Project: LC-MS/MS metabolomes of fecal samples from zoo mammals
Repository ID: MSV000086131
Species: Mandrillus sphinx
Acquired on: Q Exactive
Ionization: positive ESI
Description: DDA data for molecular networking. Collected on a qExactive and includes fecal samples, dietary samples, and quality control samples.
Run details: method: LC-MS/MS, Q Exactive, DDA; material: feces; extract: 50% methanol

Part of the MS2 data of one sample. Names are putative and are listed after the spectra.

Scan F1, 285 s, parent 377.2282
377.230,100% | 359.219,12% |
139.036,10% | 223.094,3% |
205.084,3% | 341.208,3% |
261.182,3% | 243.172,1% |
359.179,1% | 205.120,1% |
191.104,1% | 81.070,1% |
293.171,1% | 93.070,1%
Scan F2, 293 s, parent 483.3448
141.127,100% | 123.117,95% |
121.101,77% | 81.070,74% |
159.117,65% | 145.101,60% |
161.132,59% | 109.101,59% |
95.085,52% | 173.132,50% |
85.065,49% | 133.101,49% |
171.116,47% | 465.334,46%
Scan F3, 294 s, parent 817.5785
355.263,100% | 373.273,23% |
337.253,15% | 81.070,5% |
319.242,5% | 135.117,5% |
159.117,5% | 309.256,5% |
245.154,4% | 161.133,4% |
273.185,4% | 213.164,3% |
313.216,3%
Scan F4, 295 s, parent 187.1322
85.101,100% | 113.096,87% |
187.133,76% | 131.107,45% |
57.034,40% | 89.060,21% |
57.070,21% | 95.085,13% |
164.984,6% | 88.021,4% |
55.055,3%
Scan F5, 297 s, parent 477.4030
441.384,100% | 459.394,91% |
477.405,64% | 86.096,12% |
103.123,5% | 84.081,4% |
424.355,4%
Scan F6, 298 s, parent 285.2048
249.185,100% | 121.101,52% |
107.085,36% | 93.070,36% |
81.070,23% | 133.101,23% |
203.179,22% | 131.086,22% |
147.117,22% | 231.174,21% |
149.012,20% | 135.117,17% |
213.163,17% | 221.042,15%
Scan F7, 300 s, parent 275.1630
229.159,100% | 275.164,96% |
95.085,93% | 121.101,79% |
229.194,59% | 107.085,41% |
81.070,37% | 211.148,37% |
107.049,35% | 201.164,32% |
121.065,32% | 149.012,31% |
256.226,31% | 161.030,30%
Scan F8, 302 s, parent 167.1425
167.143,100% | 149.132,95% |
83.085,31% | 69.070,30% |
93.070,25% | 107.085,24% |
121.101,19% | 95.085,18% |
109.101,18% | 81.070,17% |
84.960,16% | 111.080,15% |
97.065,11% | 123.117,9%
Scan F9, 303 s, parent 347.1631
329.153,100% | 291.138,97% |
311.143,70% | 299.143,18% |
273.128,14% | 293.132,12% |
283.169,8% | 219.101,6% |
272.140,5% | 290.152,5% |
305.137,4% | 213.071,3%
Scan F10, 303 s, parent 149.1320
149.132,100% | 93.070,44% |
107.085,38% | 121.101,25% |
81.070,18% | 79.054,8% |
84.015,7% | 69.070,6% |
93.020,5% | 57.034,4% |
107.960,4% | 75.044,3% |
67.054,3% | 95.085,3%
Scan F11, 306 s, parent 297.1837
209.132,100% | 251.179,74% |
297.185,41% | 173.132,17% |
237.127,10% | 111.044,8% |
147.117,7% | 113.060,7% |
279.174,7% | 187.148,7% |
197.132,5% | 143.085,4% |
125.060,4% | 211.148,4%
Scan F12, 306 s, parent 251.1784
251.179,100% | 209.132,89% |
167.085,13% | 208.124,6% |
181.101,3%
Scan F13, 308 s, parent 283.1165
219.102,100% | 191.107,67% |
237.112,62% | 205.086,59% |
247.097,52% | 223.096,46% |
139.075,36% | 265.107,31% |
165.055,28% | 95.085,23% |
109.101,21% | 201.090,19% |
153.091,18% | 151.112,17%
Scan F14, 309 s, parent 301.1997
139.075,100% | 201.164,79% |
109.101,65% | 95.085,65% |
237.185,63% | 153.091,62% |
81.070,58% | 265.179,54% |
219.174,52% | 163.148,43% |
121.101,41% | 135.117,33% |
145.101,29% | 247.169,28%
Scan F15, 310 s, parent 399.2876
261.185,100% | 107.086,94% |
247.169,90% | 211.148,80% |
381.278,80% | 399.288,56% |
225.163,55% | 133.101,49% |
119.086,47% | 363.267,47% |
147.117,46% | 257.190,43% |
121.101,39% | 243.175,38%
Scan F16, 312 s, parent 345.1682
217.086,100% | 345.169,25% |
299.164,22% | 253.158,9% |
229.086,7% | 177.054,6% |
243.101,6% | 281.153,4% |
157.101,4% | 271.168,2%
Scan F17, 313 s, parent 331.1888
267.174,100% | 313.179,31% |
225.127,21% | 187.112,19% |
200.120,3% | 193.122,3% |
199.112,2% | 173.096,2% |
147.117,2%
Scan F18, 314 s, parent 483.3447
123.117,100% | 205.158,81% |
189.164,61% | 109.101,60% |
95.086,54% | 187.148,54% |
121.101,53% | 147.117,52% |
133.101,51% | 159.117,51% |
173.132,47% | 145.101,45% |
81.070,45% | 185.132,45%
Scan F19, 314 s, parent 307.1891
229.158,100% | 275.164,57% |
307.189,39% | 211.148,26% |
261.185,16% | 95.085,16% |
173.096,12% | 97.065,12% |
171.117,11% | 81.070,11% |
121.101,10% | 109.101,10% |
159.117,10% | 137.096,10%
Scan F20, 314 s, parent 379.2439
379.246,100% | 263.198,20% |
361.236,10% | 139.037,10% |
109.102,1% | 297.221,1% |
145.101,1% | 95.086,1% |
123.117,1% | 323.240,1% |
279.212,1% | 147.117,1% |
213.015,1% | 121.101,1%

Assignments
F1 (377.2282): Likely formula C20H34O5 ([M+Na]+, ion C20H34NaO5+).
Assigned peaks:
- 377.230 precursor
- 359.219 C20H32NaO4+ (H2O lost)
- 261.182 C15H26NaO2+
- 243.172 C15H24NaO+
- 223.094 C10H16NaO4+
- 205.120 C11H18NaO2+
- 205.084 C10H14NaO3+
- 191.104 C10H16NaO2+
- 139.036 C5H8NaO3+
- 93.070 C7H9+
- 81.070 C6H9+
F2 (483.3448): The ion is C31H47O4+. Confidence 1.00.
Assigned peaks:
- 465.334 C31H45O3+ (H2O lost)
- 173.132 C13H17+
- 171.116 C13H15+
- 161.132 C12H17+
- 159.117 C12H15+
- 145.101 C11H13+
- 141.127 C9H17O+
- 133.101 C10H13+
- 123.117 C9H15+
- 121.101 C9H13+
- 109.101 C8H13+
- 95.085 C7H11+
- 85.065 C5H9O+
- 81.070 C6H9+
F3 (817.5785): The ion is C48H81O10+. Class: Steroids and steroid derivatives.
Assigned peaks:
- 373.273 C24H37O3+
- 355.263 C24H35O2+
- 337.253 C24H33O+
- 319.242 C24H31+
- 245.154 C16H21O2+
- 159.117 C12H15+
- 135.117 C10H15+
- 81.070 C6H9+
Ranked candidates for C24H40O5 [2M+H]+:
- cholic acid, CC(CCC(=O)O)C1CCC2C3C(O)CC4CC(O)CCC4(C)C3CC(O)C12C: 0.30
- not listed: 0.70
F4 (187.1322): The ion is C10H19O3+. Confidence 1.00.
Assigned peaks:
- 187.133 precursor
- 131.107 C7H15O2+ (C3H4O lost)
- 113.096 C7H13O+ (C3H6O2 lost)
- 95.085 C7H11+ (C3H8O3 lost)
- 89.060 C4H9O2+ (C6H10O lost)
- 85.101 C6H13+
- 57.070 C4H9+
- 57.034 C3H5O+
F5 (477.4030): Likely formula C29H52N2O3 ([M+H]+, ion C29H53N2O3+). Class: Steroids and steroid derivatives. Confidence 0.90.
Assigned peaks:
- 477.405 precursor
- 459.394 C29H51N2O2+ (H2O lost)
- 441.384 C29H49N2O+ (2 H2O lost)
- 103.123 C5H15N2+
- 86.096 C5H12N+
- 84.081 C5H10N+
Ranked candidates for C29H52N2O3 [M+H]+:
- CC(CCC(=O)NCCCCCN)C1CCC2C3CC(O)C4CC(O)CCC4(C)C3CCC12C (in silico): 0.10
- CC(CCC(=O)NCCCN(C)C)C1CCC2C3CCC4CC(O)CCC4(C)C3CC(O)C12C: 0.05
- not listed: 0.85
F6 (285.2048): The ion is C16H29O4+.
Assigned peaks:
- 249.185 C16H25O2+ (2 H2O lost)
- 231.174 C16H23O+ (3 H2O lost)
- 213.163 C16H21+ (H8O4 lost)
- 203.179 C15H23+ (CH6O4 lost)
- 147.117 C11H15+
- 135.117 C10H15+
- 133.101 C10H13+
- 131.086 C10H11+
- 121.101 C9H13+
- 107.085 C8H11+
- 93.070 C7H9+
- 81.070 C6H9+
F7 (275.1630): The ion is C17H23O3+. Confidence 1.00.
Assigned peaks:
- 275.164 precursor
- 229.159 C16H21O+ (CH2O2 lost)
- 211.148 C16H19+ (CH2O2 + H2O lost)
- 201.164 C15H21+ (C2H2O3 lost)
- 121.101 C9H13+
- 121.065 C8H9O+
- 107.085 C8H11+
- 107.049 C7H7O+
- 95.085 C7H11+
- 81.070 C6H9+
F8 (167.1425): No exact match. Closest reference: 12-Hydroxy lauric acid, O=C(O)CCCCCCCCCCCO ([M+H-2H2O]+ 181.1587), shifted by -14.0157 (-CH2). That gives C11H19O+. The scaffold is a hypothesis.
Assigned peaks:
- 167.143 precursor
- 149.132 C11H17+ (H2O lost)
- 123.117 C9H15+ (C2H4O lost)
- 121.101 C9H13+ (C2H6O lost)
- 111.080 C7H11O+ (C4H8 lost)
- 109.101 C8H13+ (C3H6O lost)
- 107.085 C8H11+ (C3H8O lost)
- 97.065 C6H9O+ (C5H10 lost)
- 95.085 C7H11+ (C4H8O lost)
- 93.070 C7H9+ (C4H10O lost)
- 83.085 C6H11+ (C5H8O lost)
- 81.070 C6H9+ (C5H10O lost)
- 69.070 C5H9+ (C6H10O lost)
F9 (347.1631): Formula only (level 4): ion C23H23O3+; adduct uncertain.
Assigned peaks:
- 329.153 C23H21O2+ (H2O lost)
- 311.143 C23H19O+ (2 H2O lost)
- 299.143 C22H19O+ (CH4O2 lost)
- 293.132 C23H17+ (3 H2O lost)
- 291.138 C20H19O2+ (C3H4O lost)
- 273.128 C20H17O+ (C3H6O2 lost)
- 219.101 C13H15O3+
F10 (149.1320): The ion is C11H17+. Possibly formed in the source. Confidence 1.00.
Assigned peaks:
- 149.132 precursor
- 121.101 C9H13+ (C2H4 lost)
- 107.085 C8H11+ (C3H6 lost)
- 95.085 C7H11+ (C4H6 lost)
- 93.070 C7H9+ (C4H8 lost)
- 81.070 C6H9+ (C5H8 lost)
- 79.054 C6H7+ (C5H10 lost)
- 69.070 C5H9+ (C6H8 lost)
- 67.054 C5H7+ (C6H10 lost)
F11 (297.1837): The ion is C20H25O2+. Confidence 1.00.
Assigned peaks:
- 297.185 precursor
- 279.174 C20H23O+ (H2O lost)
- 251.179 C19H23+ (CH2O2 lost)
- 237.127 C17H17O+ (C3H8O lost)
- 209.132 C16H17+ (C4H8O2 lost)
- 197.132 C15H17+
- 187.148 C14H19+
- 173.132 C13H17+
- 147.117 C11H15+
- 143.085 C11H11+
- 113.060 C6H9O2+
- 111.044 C6H7O2+
F12 (251.1784): The ion is C19H23+.
Assigned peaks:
- 251.179 precursor
- 209.132 C16H17+ (C3H6 lost)
- 167.085 C13H11+ (C6H12 lost)
F13 (283.1165): Likely formula C14H18O6 ([M+H]+, ion C14H19O6+). Confidence 0.90.
Assigned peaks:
- 265.107 C14H17O5+ (H2O lost)
- 247.097 C14H15O4+ (2 H2O lost)
- 237.112 C13H17O4+ (CH2O2 lost)
- 223.096 C12H15O4+ (C2H4O2 lost)
- 219.102 C13H15O3+ (CH2O2 + H2O lost)
- 205.086 C12H13O3+ (C2H6O3 lost)
- 201.090 C13H13O2+ (CH6O4 lost)
- 191.107 C12H15O2+ (C2H4O4 lost)
- 165.055 C9H9O3+
- 153.091 C9H13O2+
- 151.112 C10H15O+
- 139.075 C8H11O2+
- 109.101 C8H13+
- 95.085 C7H11+
F14 (301.1997): Likely formula C16H28O5 ([M+H]+, ion C16H29O5+). Confidence 0.96.
Assigned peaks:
- 265.179 C16H25O3+ (2 H2O lost)
- 247.169 C16H23O2+ (3 H2O lost)
- 237.185 C15H25O2+ (CH2O2 + H2O lost)
- 219.174 C15H23O+ (CH6O4 lost)
- 201.164 C15H21+
- 163.148 C12H19+
- 153.091 C9H13O2+
- 145.101 C11H13+
- 139.075 C8H11O2+
- 135.117 C10H15+
- 121.101 C9H13+
- 109.101 C8H13+
- 95.085 C7H11+
- 81.070 C6H9+
Ranked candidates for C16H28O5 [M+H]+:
- O=C(O)CCCCCCCC(=O)CCCCCCC(=O)O (in silico): 0.11
- not listed: 0.89
F15 (399.2876): Level 3: related to the [M+H-2H2O]+ ion of Isodeoxycholic acid, CC(CCC(=O)O)C1CCC2C3C(O)CC4CCCCC4(C)C3CC(O)C12C, with +C2H2O (+42.0106 Da). Ion formula C26H39O3+. Treat the relationship as a lead only.
Assigned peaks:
- 399.288 precursor
- 363.267 C26H35O+ (2 H2O lost)
- 261.185 C17H25O2+
- 257.190 C18H25O+
- 247.169 C16H23O2+
- 243.175 C17H23O+
- 225.163 C17H21+
- 211.148 C16H19+
- 147.117 C11H15+
- 133.101 C10H13+
- 121.101 C9H13+
- 119.086 C9H11+
- 107.086 C8H11+
F16 (345.1682): The ion is C20H25O5+. Class: Prenol lipids. Confidence 1.00.
Assigned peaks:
- 345.169 precursor
- 299.164 C19H23O3+ (CH2O2 lost)
- 253.158 C18H21O+ (C2H4O4 lost)
- 243.101 C15H15O3+
- 229.086 C14H13O3+
- 217.086 C13H13O3+
- 177.054 C10H9O3+
F17 (331.1888): The ion is C20H27O4+.
Assigned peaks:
- 313.179 C20H25O3+ (H2O lost)
- 267.174 C19H23O+ (CH2O2 + H2O lost)
- 225.127 C16H17O+
- 187.112 C13H15O+
F18 (483.3447): The ion is C31H47O4+. Class: Prenol lipids. Confidence 1.00.
Assigned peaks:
- 205.158 C14H21O+
- 189.164 C14H21+
- 187.148 C14H19+
- 185.132 C14H17+
- 173.132 C13H17+
- 159.117 C12H15+
- 147.117 C11H15+
- 145.101 C11H13+
- 133.101 C10H13+
- 123.117 C9H15+
- 121.101 C9H13+
- 109.101 C8H13+
- 95.086 C7H11+
- 81.070 C6H9+
F19 (307.1891): The ion is C18H27O4+. Confidence 0.99.
Assigned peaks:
- 307.189 precursor
- 275.164 C17H23O3+ (CH4O lost)
- 261.185 C17H25O2+ (CH2O2 lost)
- 229.158 C16H21O+ (C2H6O3 lost)
- 211.148 C16H19+ (C2H8O4 lost)
- 173.096 C12H13O+
- 171.117 C13H15+
- 159.117 C12H15+
- 137.096 C9H13O+
- 121.101 C9H13+
- 109.101 C8H13+
- 97.065 C6H9O+
- 95.085 C7H11+
- 81.070 C6H9+
F20 (379.2439): The ion is C20H36NaO5+.
Assigned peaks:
- 379.246 precursor
- 361.236 C20H34NaO4+ (H2O lost)
- 263.198 C15H28NaO2+
- 147.117 C11H15+
- 145.101 C11H13+
- 139.037 C5H8NaO3+
- 123.117 C9H15+
- 109.102 C8H13+
- 95.086 C7H11+
